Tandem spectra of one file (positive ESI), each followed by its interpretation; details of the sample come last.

add_spectrum(title="F1", parentMz=295.1637, precursorCharge="1+", mz=np.array([84.0778,91.0536,103.0539,107.0513,110.0695,112.0901,119.0523,120.0803,136.0388,136.0721,137.0778,152.1037,157.1064,167.0912,169.1309,170.0586,209.0872,211.1639]), RelativeIntensity=np.array([14,20,26,9,25,16,12,100,12,23,9,10,9,9,10,9,9,10]), annotation=["","C7H7+","C8H7+","","","","","C8H10N+","C7H6NO2+","","","","","","","","",""])
-> Likely formula C15H22N2O4 ([M+H]+, ion C15H23N2O4+). Confidence 0.94. Retention 2.8 min.

add_spectrum(title="F2", parentMz=315.0589, precursorCharge="1+", mz=np.array([110.0704,167.0594,179.0598,195.0544,196.0386,207.0523,223.0491,224.0303,235.0493,236.0542,251.0435,252.0412,253.0604,269.0535,279.0387,280.0440,297.0482,298.0560]), RelativeIntensity=np.array([4,5,21,32,7,16,23,8,58,9,42,9,20,12,100,16,34,6]), annotation=["","C11H7N2+","C12H7N2+","C12H7N2O+","","","C13H7N2O2+ (loss of C2H4O4)","","","","","","C14H9N2O3+ (loss of CH2O3)","C14H9N2O4+ (loss of CH2O2)","","","C15H9N2O5+ (loss of H2O)",""])
-> Likely formula C15H10N2O6 ([M+H]+, ion C15H11N2O6+). Confidence 0.96. Retention 2.9 min.

add_spectrum(title="F3", parentMz=429.2326, precursorCharge="1+", mz=np.array([110.0703,143.1154,167.0774,169.0924,169.1322,185.0907,186.1016,187.1052,196.0607,198.0888,208.0549,215.0967,215.1375,216.1398,225.1211,229.1492,295.1250,330.1608]), RelativeIntensity=np.array([4,4,3,5,10,13,3,7,4,4,3,5,100,16,4,3,3,7]), annotation=["","","","","C9H17N2O+","C8H13N2O3+","","","","","","C4H15N4O6+","C10H19N2O3+","","C11H17N2O3+","","",""])
-> Likely formula C19H32N4O7 ([M+H]+, ion C19H33N4O7+). Class: Polypeptides. Confidence 0.92. Retention 2.9 min.
Possible structures for C19H32N4O7 [M+H]+ (probability): CC(C)C(N)C(=O)NC(CC(=O)O)C(=O)N1CCCC1C(=O)NC(C(=O)O)C(C)C (in silico) 14%; CC(C)C(NC(=O)C1CCCN1C(=O)C(NC(=O)C(N)CC(=O)O)C(C)C)C(=O)O (in silico) 3%; not listed 83%

add_spectrum(title="F4", parentMz=184.0860, precursorCharge="1+", mz=np.array([104.0623,108.0691,115.0420,118.0557,132.0616,140.0492,141.0533,143.0617,155.0637,156.0601,157.0729,159.0554,166.0520,167.0590,168.0665,169.0737,182.0706,184.0862]), RelativeIntensity=np.array([3,8,7,4,3,37,4,7,3,4,15,3,29,100,51,8,36,55]), annotation=["","","","","","C10H6N+ (loss of CH4N2)","","","","","","","C11H6N2+•","C11H7N2+ (loss of NH3)","C11H8N2+•","","","precursor"])
-> Composition C11H10N3+; not identified further. Confidence 1.00. Retention 2.9 min.

add_spectrum(title="F5", parentMz=486.2899, precursorCharge="1+", mz=np.array([86.0961,110.0731,139.0856,143.1159,157.0976,159.0760,167.0793,171.1098,185.0916,185.1629,187.1070,188.1102,201.1219,209.1385,213.1591,214.1606,256.1288,274.1378]), RelativeIntensity=np.array([6,4,3,5,19,4,4,5,19,32,100,10,4,3,16,4,4,20]), annotation=["C5H12N+","","","","C7H13N2O2+","C6H11N2O3+","","","C8H13N2O3+","","C8H15N2O3+","","C9H17N2O3+","","C11H21N2O2+","","","C11H20N3O5+"])
-> Likely formula C22H39N5O7 ([M+H]+, ion C22H40N5O7+). Class: Polypeptides. Confidence 0.97. Retention 3.0 min.
Possible structures for C22H39N5O7 [M+H]+ (probability): CC(C)CC(NC(=O)C(N)C(C)C)C(=O)NC(CO)C(=O)N1CCCC1C(=O)NC(C)C(=O)O 30%; CCC(C)C(NC(=O)C(N)C(C)C)C(=O)NC(CO)C(=O)N1CCCC1C(=O)NC(C)C(=O)O (in silico) 5%; not listed 65%

add_spectrum(title="F6", parentMz=444.2791, precursorCharge="1+", mz=np.array([86.0965,101.0704,118.0867,129.0667,129.1013,136.0760,143.1189,157.0951,171.1127,171.1485,172.1525,175.1075,176.1110,199.1441,200.1453,201.1219,228.1349,246.1437]), RelativeIntensity=np.array([3,4,18,6,24,4,12,5,10,100,10,63,4,62,7,7,5,11]), annotation=["","C4H9N2O+","C5H12NO2+","C5H9N2O2+","C6H13N2O+","","","","C8H15N2O2+","C9H19N2O+","","C7H15N2O3+","","C10H19N2O2+","","C9H17N2O3+","","C10H20N3O4+"])
-> Likely formula C20H37N5O6 ([M+H]+, ion C20H38N5O6+). Confidence 0.90. Retention 3.0 min.
Possible structures for C20H37N5O6 [M+H]+ (probability): CC(NC(=O)C(NC(=O)C(N)C(C)C)C(C)C)C(=O)NCC(=O)NC(C(=O)O)C(C)C (in silico) 19%; not listed 81%

add_spectrum(title="F7", parentMz=589.3168, precursorCharge="1+", mz=np.array([86.0952,143.1167,171.1131,185.1276,187.0702,188.0737,211.1840,215.1373,233.1492,258.1053,259.1073,286.1379,287.1426,300.1563,329.1818,343.1984,357.1779,371.1912]), RelativeIntensity=np.array([8,10,21,16,30,8,8,9,9,27,7,100,26,9,13,11,34,17]), annotation=["C5H12N+","C7H15N2O+","C8H15N2O2+","C9H17N2O2+","C7H11N2O4+","","","","","","","C12H20N3O5+","","","","C15H27N4O5+","C15H25N4O6+",""])
-> Likely formula C25H44N6O10 ([M+H]+, ion C25H45N6O10+). Class: Carboxylic acids and derivatives. Confidence 0.97. Retention 3.0 min.

add_spectrum(title="F8", parentMz=488.2687, precursorCharge="1+", mz=np.array([132.1018,141.0640,143.1175,159.0745,160.0802,171.1123,183.1124,185.0919,187.0703,188.0721,197.1272,203.1367,214.1551,230.1133,258.1055,286.1372,287.1393,357.1717]), RelativeIntensity=np.array([28,15,75,70,11,60,10,10,100,10,10,38,10,10,22,100,11,10]), annotation=["C6H14NO2+","","C7H15N2O+","","","C8H15N2O2+","C9H15N2O2+","C8H13N2O3+","C7H11N2O4+","","C10H17N2O2+","","C10H20N3O2+","C9H16N3O4+","","","",""])
-> Likely formula C21H37N5O8 ([M+H]+, ion C21H38N5O8+). Confidence 0.98. Retention 3.1 min.
Possible structures for C21H37N5O8 [M+H]+ (probability): CC(C)CC(NC(=O)C(C)NC(=O)C(CC(=O)O)NC(=O)C(C)NC(=O)C(N)C(C)C)C(=O)O (in silico) 8%; CCC(C)C(NC(=O)C(C)NC(=O)C(CC(=O)O)NC(=O)C(C)NC(=O)C(N)C(C)C)C(=O)O (in silico) 3%; not listed 89%

add_spectrum(title="F9", parentMz=271.0687, precursorCharge="1+", mz=np.array([110.0725,169.0753,170.0593,180.0679,196.0592,197.0692,198.0744,199.0719,209.0688,210.0735,211.1202,225.0639,226.0617,227.1184,253.0587,254.0608,255.1105,271.0714]), RelativeIntensity=np.array([6,19,11,8,12,100,9,4,75,13,12,41,5,6,74,11,8,9]), annotation=["","C11H9N2+","C11H8NO+","","","C12H9N2O+ (loss of C2H2O3)","","","C13H9N2O+ (loss of CH2O3)","","","C13H9N2O2+ (loss of CH2O2)","","","C14H9N2O3+ (loss of H2O)","","","precursor"])
-> Likely formula C14H10N2O4 ([M+H]+, ion C14H11N2O4+). Confidence 0.93. Retention 3.1 min.

add_spectrum(title="F10", parentMz=477.2686, precursorCharge="1+", mz=np.array([86.0969,110.0695,116.0697,136.0750,137.0760,147.0443,171.1481,172.1519,199.1438,200.1406,215.1325,234.1095,235.1471,263.1384,279.1325,317.1890]), RelativeIntensity=np.array([4,5,25,100,14,4,52,4,28,5,2,3,4,3,26,2]), annotation=["","","C5H10NO2+","C8H10NO+","","C9H7O2+","C9H19N2O+","","C10H19N2O2+","","","","C18H19+","","C14H19N2O4+",""])
-> Likely formula C24H36N4O6 ([M+H]+, ion C24H37N4O6+). Confidence 0.98. Retention 3.2 min.
Possible structures for C24H36N4O6 [M+H]+ (probability): CC(C)C(N)C(=O)NC(C(=O)NC(Cc1ccc(O)cc1)C(=O)N1CCCC1C(=O)O)C(C)C (in silico) 22%; not listed 78%

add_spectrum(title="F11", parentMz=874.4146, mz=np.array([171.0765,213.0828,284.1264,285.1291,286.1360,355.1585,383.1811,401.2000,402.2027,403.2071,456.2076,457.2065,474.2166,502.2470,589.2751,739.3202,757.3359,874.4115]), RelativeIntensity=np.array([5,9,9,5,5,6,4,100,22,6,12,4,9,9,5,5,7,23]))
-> No annotation. Retention 3.3 min.

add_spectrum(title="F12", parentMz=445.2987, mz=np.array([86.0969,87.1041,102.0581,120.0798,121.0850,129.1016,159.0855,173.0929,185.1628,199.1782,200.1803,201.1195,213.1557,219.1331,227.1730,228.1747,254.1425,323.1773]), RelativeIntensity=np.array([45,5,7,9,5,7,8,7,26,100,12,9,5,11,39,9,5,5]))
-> Unassigned. Retention 3.3 min.

add_spectrum(title="F13", parentMz=663.3340, precursorCharge="1+", mz=np.array([141.1031,169.0970,171.1129,189.1220,199.1065,245.1183,249.1223,250.1266,259.1049,270.1432,277.1191,278.1181,286.1741,287.1768,318.1646,360.1581,378.1633,387.2216]), RelativeIntensity=np.array([18,47,7,13,7,6,26,6,7,7,21,6,100,13,7,5,10,12]), annotation=["C7H13N2O+","C8H13N2O2+","C8H15N2O2+","C8H17N2O3+","C9H15N2O3+","","C13H17N2O3+","","","C12H20N3O4+","","C18H16NO2+","","","C13H24N3O6+","","",""])
-> Likely formula C31H46N6O10 ([M+H]+, ion C31H47N6O10+). Class: Polypeptides. Confidence 0.90. Retention 3.5 min.
Possible structures for C31H46N6O10 [M+H]+ (probability): CC(NC(=O)C1CCCN1C(=O)C(NC(=O)C(Cc1ccccc1)NC(=O)C(N)CCC(=O)O)C(C)O)C(=O)NC(C(=O)O)C(C)C (in silico) 19%; not listed 81%

add_spectrum(title="F14", parentMz=440.2520, precursorCharge="1+", mz=np.array([107.0480,110.0698,119.0476,120.0792,136.0751,147.0445,148.0463,199.1836,205.1340,206.1165,207.1198,215.1397,218.1184,277.1927,294.2172,295.2157,299.1039,440.2585]), RelativeIntensity=np.array([12,10,10,15,7,100,13,8,12,88,21,21,9,22,26,10,8,8]), annotation=["C7H7O+","C5H8N3+","","","C8H10NO+","C9H7O2+","","","C12H17N2O+","C12H16NO2+","","C10H19N2O3+","C13H16NO2+","C21H25+","C16H28N3O2+","C20H27N2+","C16H15N2O4+","precursor"])
-> Likely formula C25H33N3O4 ([M+H]+, ion C25H34N3O4+). Confidence 0.91. Retention 3.6 min.
Possible structures for C25H33N3O4 [M+H]+ (probability): O=C(C=Cc1ccc(O)cc1)NCCCCNCCCNC(=O)CCc1ccc(O)cc1 (in silico) 19%; not listed 81%

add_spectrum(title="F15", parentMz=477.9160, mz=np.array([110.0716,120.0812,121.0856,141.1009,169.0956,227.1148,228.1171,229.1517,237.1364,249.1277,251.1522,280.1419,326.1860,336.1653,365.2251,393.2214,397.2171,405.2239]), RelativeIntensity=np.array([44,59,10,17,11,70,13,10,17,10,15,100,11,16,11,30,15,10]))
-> Not annotated. Retention 3.6 min.

add_spectrum(title="F16", parentMz=615.3323, precursorCharge="1+", mz=np.array([86.0983,157.0965,167.0801,173.1265,185.0907,201.1230,202.1225,203.1376,229.1182,252.1684,280.1631,285.1543,290.1684,298.1750,369.2123,387.2225,388.2258,395.1920]), RelativeIntensity=np.array([9,33,47,14,82,94,12,30,21,10,55,9,17,33,9,100,19,14]), annotation=["","C7H13N2O2+","C8H11N2O2+","","C8H13N2O3+","C9H17N2O3+","C13H16NO+","C9H19N2O3+","","","","","","C14H24N3O4+","","","",""])
-> Likely formula C27H46N6O10 ([M+H]+, ion C27H47N6O10+). Class: Polypeptides. Confidence 0.98. Retention 3.6 min.

add_spectrum(title="F17", parentMz=689.3487, precursorCharge="1+", mz=np.array([89.0598,133.0856,155.0684,177.1099,195.1101,199.1065,213.1249,215.1367,216.1382,249.1205,259.1083,277.1156,312.1885,313.1920,314.1921,360.1532,413.2405,675.3751]), RelativeIntensity=np.array([3,4,3,4,4,5,3,36,3,8,3,6,100,19,3,3,8,5]), annotation=["","C6H13O3+","","","","C9H15N2O3+","","","","","","","","","","","",""])
-> Likely formula C33H48N6O10 ([M+H]+, ion C33H49N6O10+). Class: Polypeptides. Confidence 0.95. Retention 3.6 min.
Possible structures for C33H48N6O10 [M+H]+ (probability): CC(C)C(NC(=O)C1CCCN1C(=O)C1CCCN1C(=O)C(NC(=O)C(Cc1ccccc1)NC(=O)C(N)CCC(=O)O)C(C)O)C(=O)O (in silico) 21%; not listed 79%

add_spectrum(title="F18", parentMz=313.1525, precursorCharge="1+", mz=np.array([103.0557,120.0816,121.0839,223.0480]), RelativeIntensity=np.array([27,100,10,2]), annotation=["","C8H10N+","",""])
-> [M+H]+ of C18H20N2O3: Phe-Phe, NC(Cc1ccccc1)C(=O)NC(Cc1ccccc1)C(=O)O, or an isomer much like it. Class: Carboxylic acids and derivatives. Confidence 0.93. Retention 3.6 min.
Possible structures for C18H20N2O3 [M+H]+ (probability): Phe-Phe, NC(Cc1ccccc1)C(=O)NC(Cc1ccccc1)C(=O)O 93%; not listed 7%

add_spectrum(title="F19", parentMz=410.0960, precursorCharge="1+", mz=np.array([110.0757,178.0492,239.0403,272.0794,290.0892,301.0645,302.0953,318.0829,319.0904,320.0645,329.0552,330.0816,346.0781,374.0736,375.0795,376.0821,392.0813,393.0914]), RelativeIntensity=np.array([8,14,10,8,8,8,11,10,9,26,10,11,15,100,17,8,49,17]), annotation=["","C9H8NO3+","","C17H10N3O+","","","","","","C17H10N3O4+ (loss of C3H6O3)","","C16H14N2O6+•","C16H14N2O7+•","C20H12N3O5+ (loss of 2 H2O)","","","","C20H15N3O6+•"])
-> Likely formula C20H15N3O7 ([M+H]+, ion C20H16N3O7+). Confidence 0.92. Retention 3.8 min.

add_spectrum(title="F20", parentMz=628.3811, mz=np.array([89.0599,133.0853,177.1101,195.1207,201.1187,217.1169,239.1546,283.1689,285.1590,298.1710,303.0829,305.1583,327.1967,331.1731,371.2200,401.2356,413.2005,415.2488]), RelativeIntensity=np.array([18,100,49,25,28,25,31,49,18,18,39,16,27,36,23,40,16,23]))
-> No annotation. Retention 3.9 min.

add_spectrum(title="F21", parentMz=243.0862, precursorCharge="1+", mz=np.array([91.0544,103.0535,118.0642,130.0646,145.0759,154.0632,157.0624,166.0623,167.0699,170.0683,172.0863,173.0889,198.0654,199.0682,200.0802,216.0743,217.0781,243.0852]), RelativeIntensity=np.array([7,21,15,22,26,9,11,22,28,57,99,10,100,9,11,41,8,18]), annotation=["C7H7+","C8H7+","C8H8N+","C9H8N+","C9H9N2+ (loss of C3H2N2O2)","","C9H7N3+•","","","","C10H10N3+ (loss of C2HNO2)","","C11H8N3O+ (loss of CH3NO)","","C11H10N3O+ (loss of HNCO)","","","precursor"])
-> C12H10N4O2, seen as [M+H]+; assigned to lumichrome, Cc1cc2nc3[nH]c(=O)[nH]c(=O)c3nc2cc1C. Class: Pteridines and derivatives. Confidence 0.90. Retention 3.9 min.
Possible structures for C12H10N4O2 [M+H]+ (probability): lumichrome, Cc1cc2nc3[nH]c(=O)[nH]c(=O)c3nc2cc1C 90%; not listed 10%

add_spectrum(title="F22", parentMz=475.2896, precursorCharge="1+", mz=np.array([120.0815,136.0743,138.0949,146.1162,147.1116,181.1046,183.1126,183.1515,185.1600,219.1501,229.1527,230.1570,233.0972,244.0987,290.1000,307.1290,317.1110,376.2229]), RelativeIntensity=np.array([62,5,4,6,4,5,4,11,4,17,100,11,4,4,11,5,7,4]), annotation=["C8H10N+","","","C7H16NO2+","C6H15N2O2+","","","","","C13H19N2O+","C11H21N2O3+","","","","","C15H19N2O5+","C16H17N2O5+","C20H30N3O4+ (loss of C5H9NO)"])
-> Likely formula C25H38N4O5 ([M+H]+, ion C25H39N4O5+). Confidence 0.93. Retention 4.0 min.
Possible structures for C25H38N4O5 [M+H]+ (probability): CCC(C)C(NC(=O)C1CCCN1C(=O)C(Cc1ccccc1)NC(=O)C(N)C(C)C)C(=O)O (in silico) 12%; CC(C)CC(NC(=O)C1CCCN1C(=O)C(Cc1ccccc1)NC(=O)C(N)C(C)C)C(=O)O (in silico) 5%; not listed 83%

add_spectrum(title="F23", parentMz=676.2927, precursorCharge="1+", mz=np.array([120.0800,121.0839,166.0856,189.0864,199.0694,217.0833,249.1235,253.1162,267.1478,268.1516,277.1178,295.1426,296.1437,346.1375,364.1480,382.1608,424.1846,511.2144]), RelativeIntensity=np.array([51,6,23,6,12,12,6,18,100,15,16,57,8,8,13,7,17,6]), annotation=["C8H10N+","","C9H12NO2+","C7H13N2O4+","","C11H11N3O2+•","C13H17N2O3+","","C17H19N2O+","","C14H17N2O4+","C18H19N2O2+","","","","C17H24N3O7+","",""])
-> Likely formula C35H41N5O9 ([M+H]+, ion C35H42N5O9+). Class: Carboxylic acids and derivatives. Confidence 0.96. Retention 4.1 min.
Possible structures for C35H41N5O9 [M+H]+ (probability): NC(Cc1ccccc1)C(=O)NC(Cc1ccccc1)C(=O)NC(CCC(=O)O)C(=O)NC(CO)C(=O)NC(Cc1ccccc1)C(=O)O (in silico) 20%; not listed 80%

add_spectrum(title="F24", parentMz=703.4343, precursorCharge="1+", mz=np.array([136.0763,199.1435,199.1787,227.1732,228.1820,263.1339,277.1499,279.1323,312.2242,326.2404,327.2433,362.2058,376.2162,397.3132,425.3082,475.2902,489.3051,588.3657]), RelativeIntensity=np.array([12,21,20,100,12,13,9,28,14,81,16,11,16,15,25,11,12,14]), annotation=["C8H10NO+","C10H19N2O2+","","","C10H22N5O+","C9H19N4O5+","C10H21N4O5+","","C11H30N5O5+","","","C19H28N3O4+","C15H30N5O6+","","","C25H39N4O5+","",""])
-> Likely formula C36H58N6O8 ([M+H]+, ion C36H59N6O8+). Confidence 0.98. Retention 4.1 min.
Possible structures for C36H58N6O8 [M+H]+ (probability): CC(C)CC(N)C(=O)NC(CC(C)C)C(=O)NC(C(=O)NC(C(=O)NC(Cc1ccc(O)cc1)C(=O)N1CCCC1C(=O)O)C(C)C)C(C)C (in silico) 11%; not listed 89%

add_spectrum(title="F25", parentMz=302.1003, precursorCharge="1+", mz=np.array([80.0513,81.0582,96.0809,106.0659,107.0492,108.0482,110.0599,120.0796,121.0659,121.0873,124.0753,136.0394,138.0923,162.0919,178.0493,180.1031,181.1033,284.0916]), RelativeIntensity=np.array([6,3,6,5,100,11,8,18,5,12,10,17,11,4,4,44,3,6]), annotation=["","","C6H10N+","C7H8N+","C7H7O+","","C6H8NO+","C8H10N+","","C8H11N+•","C7H10NO+","C7H6NO2+","","C10H12NO+","","","","C16H14NO4+ (loss of H2O)"])
-> Likely formula C16H15NO5 ([M+H]+, ion C16H16NO5+). Class: Benzene and substituted derivatives. Confidence 0.90. Retention 4.1 min.

add_spectrum(title="F26", parentMz=558.3844, precursorCharge="1+", mz=np.array([86.0975,133.0844,173.1270,177.1086,180.0986,185.1629,199.1789,200.1828,201.1212,213.1554,215.1386,227.1735,228.1773,233.1483,243.1311,314.1991,326.2424,332.2128]), RelativeIntensity=np.array([9,5,15,5,6,7,80,15,42,6,5,100,14,30,4,8,8,4]), annotation=["C5H12N+","","C8H17N2O2+","","","","","","","","C10H19N2O3+","","","C10H21N2O4+","C6H19N4O6+","","C17H32N3O3+",""])
-> Likely formula C27H51N5O7 ([M+H]+, ion C27H52N5O7+). Confidence 0.98. Retention 4.1 min.

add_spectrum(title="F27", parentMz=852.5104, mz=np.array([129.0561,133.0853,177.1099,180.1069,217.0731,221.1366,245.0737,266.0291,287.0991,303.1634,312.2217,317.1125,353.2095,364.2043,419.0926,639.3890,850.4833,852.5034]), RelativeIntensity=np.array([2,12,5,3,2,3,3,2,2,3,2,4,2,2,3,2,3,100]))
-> Unassigned. Retention 4.3 min.

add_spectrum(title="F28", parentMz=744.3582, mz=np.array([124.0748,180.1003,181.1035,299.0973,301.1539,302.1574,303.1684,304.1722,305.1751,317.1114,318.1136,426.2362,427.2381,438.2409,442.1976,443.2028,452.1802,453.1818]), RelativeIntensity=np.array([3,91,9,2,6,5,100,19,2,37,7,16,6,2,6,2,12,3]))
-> Unknown. Retention 4.3 min.

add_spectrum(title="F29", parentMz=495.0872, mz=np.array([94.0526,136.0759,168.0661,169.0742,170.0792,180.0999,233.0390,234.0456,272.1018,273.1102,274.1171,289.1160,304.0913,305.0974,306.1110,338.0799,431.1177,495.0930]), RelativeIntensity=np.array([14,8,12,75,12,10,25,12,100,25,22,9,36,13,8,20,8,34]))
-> Unknown. Retention 4.5 min.

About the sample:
Listed for the study as a whole: Homo sapiens, Bacteria
MS platform: Orbitrap Fusion
Preparation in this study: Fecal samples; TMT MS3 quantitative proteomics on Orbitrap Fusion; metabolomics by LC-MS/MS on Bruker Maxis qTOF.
Dataset: UC Severity Multiomics MSV000082094
Repository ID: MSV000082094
